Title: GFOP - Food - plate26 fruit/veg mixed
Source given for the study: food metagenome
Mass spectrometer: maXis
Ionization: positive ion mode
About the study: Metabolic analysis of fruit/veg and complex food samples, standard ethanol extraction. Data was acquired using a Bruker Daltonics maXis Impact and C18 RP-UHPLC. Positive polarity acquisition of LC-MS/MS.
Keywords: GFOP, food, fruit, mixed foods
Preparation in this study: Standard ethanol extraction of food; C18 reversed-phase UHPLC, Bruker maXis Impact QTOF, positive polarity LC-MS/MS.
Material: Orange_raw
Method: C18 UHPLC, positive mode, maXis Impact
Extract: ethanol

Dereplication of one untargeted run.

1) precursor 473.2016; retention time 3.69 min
208.141;0.13
207.137;1.00 = C13H19O2+
189.127;0.32 = C13H17O+
179.142;0.09 = C12H19O+
165.126;0.16 = C11H17O+
163.111;0.10 = C11H15O+
162.135;0.05
161.132;0.28 = C12H17+
159.028;0.05 = C6H7O5+
151.148;0.09 = C11H19+
151.075;0.08 = C9H11O2+
150.099;0.09
149.095;0.60 = C10H13O+
147.116;0.10 = C11H15+
145.048;0.07 = C6H9O4+
135.116;0.32 = C10H15+
127.039;0.11 = C6H7O3+
124.085;0.08
123.080;0.80 = C8H11O+
121.101;0.09 = C9H13+
119.086;0.15 = C9H11+
113.059;0.13 = C6H9O2+
107.085;0.06 = C8H11+
97.030;0.05
96.088;0.06
95.086;0.59 = C7H11+
85.065;0.07 = C5H9O+
85.029;0.06 = C4H5O2+
Interpretation: Composition C22H33O11+; not identified further.

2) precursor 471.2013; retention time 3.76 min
471.201;0.09 = C26H31O8+ precursor
427.206;0.08 = C25H31O6+ loss of CO2
426.199;0.20
425.196;0.69 = C25H29O6+ loss of CH2O2
407.185;0.09 = C25H27O5+ loss of CH2O2 + H2O
367.191;0.10 = C23H27O4+
365.171;0.06 = C23H25O4+
339.194;0.09 = C22H27O3+
239.104;0.05
215.105;0.06 = C14H15O2+
213.090;0.15 = C14H13O2+
205.049;0.20 = C11H9O4+
201.089;0.06 = C13H13O2+
197.096;0.09 = C14H13O+
187.074;0.13 = C12H11O2+
185.095;0.05
175.110;0.06
175.073;0.09 = C11H11O2+
162.063;0.13
161.059;1.00 = C10H9O2+
159.080;0.08 = C11H11O+
149.060;0.08 = C9H9O2+
147.081;0.06 = C10H11O+
133.064;0.13 = C9H9O+
121.065;0.06 = C8H9O+
105.069;0.09 = C8H9+
95.050;0.07 = C6H7O+
95.013;0.11 = C5H3O2+
Interpretation: Formula C26H30O8, ion [M+H]+. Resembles Limonin (C1OC(=O)CC2OC(C)(C)C3CC(=O)C4(C)C(CCC5(C)C(c6ccoc6)OC(=O)C6OC654)C123) but not peak for peak; possibly an isomer. (Prenol lipids)

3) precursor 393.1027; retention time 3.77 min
291.118;0.03
231.047;0.06 = C9H11O7+
213.040;0.08 = C9H9O6+
195.029;0.02
187.057;0.03
169.047;0.04
159.030;0.03
147.080;0.06 = C10H11O+
147.027;0.06 = C5H7O5+
145.048;0.24 = C6H9O4+
129.018;0.16 = C5H5O4+
128.042;0.05
127.038;1.00 = C6H7O3+
120.080;0.08
109.028;0.41 = C6H5O2+
103.038;0.22 = C4H7O3+
99.044;0.24 = C5H7O2+
97.028;0.09 = C5H5O2+
87.008;0.06 = C3H3O3+
85.029;0.12 = C4H5O2+
81.034;0.10 = C5H5O+
Interpretation: Composition C15H21O12+; not identified further.

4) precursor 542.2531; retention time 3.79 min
542.254;0.08 = C25H40N3O8S+ precursor
525.242;0.06
524.241;0.20 = C25H38N3O7S+ loss of H2O
467.223;0.07
450.212;0.13
449.211;0.42 = C23H33N2O5S+ loss of C2H7NO3
396.201;0.06
395.199;0.28 = C20H31N2O4S+
379.178;0.05
378.174;0.26 = C20H28NO4S+
377.189;0.09
358.182;0.05
292.173;0.12
275.145;0.06 = C17H23OS+
250.133;0.08
249.130;0.43
231.043;0.09
218.161;0.17
217.158;1.00 = C15H21O+
215.142;0.10 = C15H19O+
199.146;0.06 = C15H19+
179.047;0.12
177.054;0.12 = C10H9O3+
177.033;0.09
175.111;0.05 = C12H15O+
159.116;0.05 = C12H15+
130.049;0.13 = C5H8NO3+
129.064;0.10 = C5H9N2O2+
Interpretation: Likely formula C25H39N3O8S ([M+H]+, ion C25H40N3O8S+). Likely class: Carboxylic acids and derivatives.

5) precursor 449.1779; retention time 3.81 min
449.178;0.30 = C21H30NaO9+ precursor
289.130;0.02
288.128;0.18
287.124;1.00 = C15H20NaO4+
185.041;0.01
Interpretation: Likely formula C21H30O9 ([M+Na]+, ion C21H30NaO9+).

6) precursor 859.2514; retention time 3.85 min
533.130;0.03
449.143;0.03
447.132;0.02
432.137;0.02
431.133;0.10 = C22H23O9+
414.127;0.02
413.121;0.06 = C22H21O8+
411.106;0.05 = C22H19O8+
395.110;0.02
383.062;0.02
369.097;0.10 = C20H17O7+
346.100;0.04
345.096;0.15 = C18H17O7+
327.083;0.05 = C18H15O6+
315.086;0.03
304.089;0.18
303.086;1.00 = C16H15O6+
281.066;0.04
263.051;0.04
231.047;0.05 = C9H11O7+
195.027;0.07 = C9H7O5+
177.053;0.03
159.027;0.04
153.017;0.03
145.050;0.09 = C6H9O4+
129.053;0.03
127.038;0.08 = C6H7O3+
105.017;0.02
Interpretation: Likely formula C37H46O23 ([M+H]+, ion C37H47O23+). Likely class: Flavonoids.

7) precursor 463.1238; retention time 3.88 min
463.124;0.15 = C22H23O11+ precursor
446.106;0.05
445.112;0.30 = C22H21O10+ loss of H2O
428.112;0.14
427.101;0.35 = C22H19O9+ loss of 2 H2O
409.090;0.07 = C22H17O8+ loss of 3 H2O
397.088;0.08 = C21H17O8+ loss of CH6O3
381.096;0.07 = C21H17O7+ loss of CH6O4
379.084;0.05
373.099;0.07
367.080;0.18 = C20H15O7+ loss of C2H8O4
355.085;0.07
353.099;0.12 = C20H17O6+
345.086;0.06
344.083;0.26
343.080;1.00 = C18H15O7+
328.060;0.07
327.090;0.08
325.069;0.09 = C18H13O6+
314.077;0.19
313.071;0.39 = C17H13O6+
303.083;0.26 = C16H15O6+
301.069;0.04 = C16H13O6+
195.030;0.05
177.054;0.45 = C10H9O3+
173.104;0.05
153.017;0.16 = C7H5O4+
145.027;0.06 = C9H5O2+
Interpretation: Composition C22H23O11+; not identified further. Likely class: Flavonoids.

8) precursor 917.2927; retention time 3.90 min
465.137;0.03
449.144;0.05 = C22H25O10+
447.127;0.04
432.137;0.03
431.133;0.11 = C22H23O9+
413.123;0.09 = C22H21O8+
411.107;0.07 = C22H19O8+
395.113;0.03
370.099;0.03
369.098;0.13 = C20H17O7+
346.101;0.06
345.096;0.24 = C18H17O7+
327.086;0.06 = C18H15O6+
315.086;0.04
305.091;0.03
304.089;0.18
303.086;1.00 = C16H15O6+
289.091;0.03
281.064;0.03
271.080;0.03
263.054;0.05 = C13H11O6+
261.038;0.03
195.028;0.13 = C9H7O5+
177.053;0.04 = C10H9O3+
163.059;0.04
145.049;0.14 = C6H9O4+
127.038;0.13 = C6H7O3+
103.039;0.04
Interpretation: Composition C40H53O24+; not identified further.

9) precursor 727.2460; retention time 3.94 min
425.118;0.03
419.136;0.12 = C14H27O14+
402.127;0.04
401.124;0.12
391.104;0.03
384.118;0.03
383.113;0.23
366.107;0.04
365.106;0.08 = C14H21O11+
341.093;0.05
339.083;0.13 = C19H15O6+
316.088;0.04
315.082;0.14 = C17H15O6+
305.067;0.04 = C15H13O7+
285.076;0.04
281.060;0.04
274.080;0.12
273.075;1.00 = C15H13O5+
263.054;0.16 = C13H11O6+
257.103;0.03
245.044;0.05 = C13H9O5+
219.030;0.07 = C11H7O5+
195.028;0.21 = C9H7O5+
153.056;0.03
153.016;0.06 = C7H5O4+
147.064;0.04 = C6H11O4+
129.055;0.20 = C6H9O3+
85.029;0.03
Interpretation: Likely formula C33H42O18 ([M+H]+, ion C33H43O18+). Likely class: Flavonoids.
Candidates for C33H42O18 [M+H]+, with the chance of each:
Naringin 6''-rhamnoside, CC1OC(OCC2OC(Oc3cc(O)c4c(c3)OC(c3ccc(O)cc3)CC4=O)C(OC3OC(C)C(O)C(O)C3O)C(O)C2O)C(O)C(O)C1O 16%
CC1OC(OC2C(OC3C(Oc4cc(O)c5c(c4)OC(c4ccc(O)cc4)CC5=O)OC(CO)C(O)C3O)OC(C)C(O)C2O)C(O)C(O)C1O (in silico) 4%
other 80%

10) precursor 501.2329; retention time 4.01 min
499.217;0.05
389.152;0.05
355.172;0.09 = C18H27O7+
253.182;0.06
236.171;0.24
235.168;1.00 = C15H23O2+
231.047;0.05
217.156;0.20 = C15H21O+
213.041;0.04
205.155;0.04
199.147;0.03
189.129;0.06
178.129;0.06
177.127;0.61 = C12H17O+
175.149;0.04 = C13H19+
159.114;0.05
159.030;0.06 = C6H7O5+
145.048;0.09 = C6H9O4+
137.097;0.04
128.041;0.04
127.039;0.27 = C6H7O3+
119.084;0.04
109.028;0.11 = C6H5O2+
107.085;0.06 = C8H11+
105.071;0.04
99.044;0.06 = C5H7O2+
91.054;0.04
85.028;0.07 = C4H5O2+
Interpretation: Likely formula C24H36O11 ([M+H]+, ion C24H37O11+).

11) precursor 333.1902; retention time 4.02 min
172.141;0.01
171.137;0.07 = C10H19O2+
163.061;0.01
154.130;0.06
153.127;0.61 = C10H17O+
145.051;0.05
136.120;0.09
135.116;1.00 = C10H15+
127.038;0.06 = C6H7O3+
125.129;0.02
109.102;0.03
109.027;0.01
108.088;0.06
107.085;0.68 = C8H11+
105.070;0.02
97.028;0.03
95.085;0.17 = C7H11+
94.073;0.02
93.070;0.23 = C7H9+
91.054;0.02
85.029;0.05 = C4H5O2+
69.036;0.01
Interpretation: Likely formula C16H28O7 ([M+H]+, ion C16H29O7+). Likely class: Prenol lipids.

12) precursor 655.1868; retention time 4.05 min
457.087;0.07
413.078;0.13 = C10H21O17+
401.088;0.06
365.061;0.05
348.078;0.10
347.075;1.00 = C17H15O8+
303.086;0.06 = C16H15O6+
Interpretation: Composition C29H35O17+; not identified further. Likely class: Flavonoids.
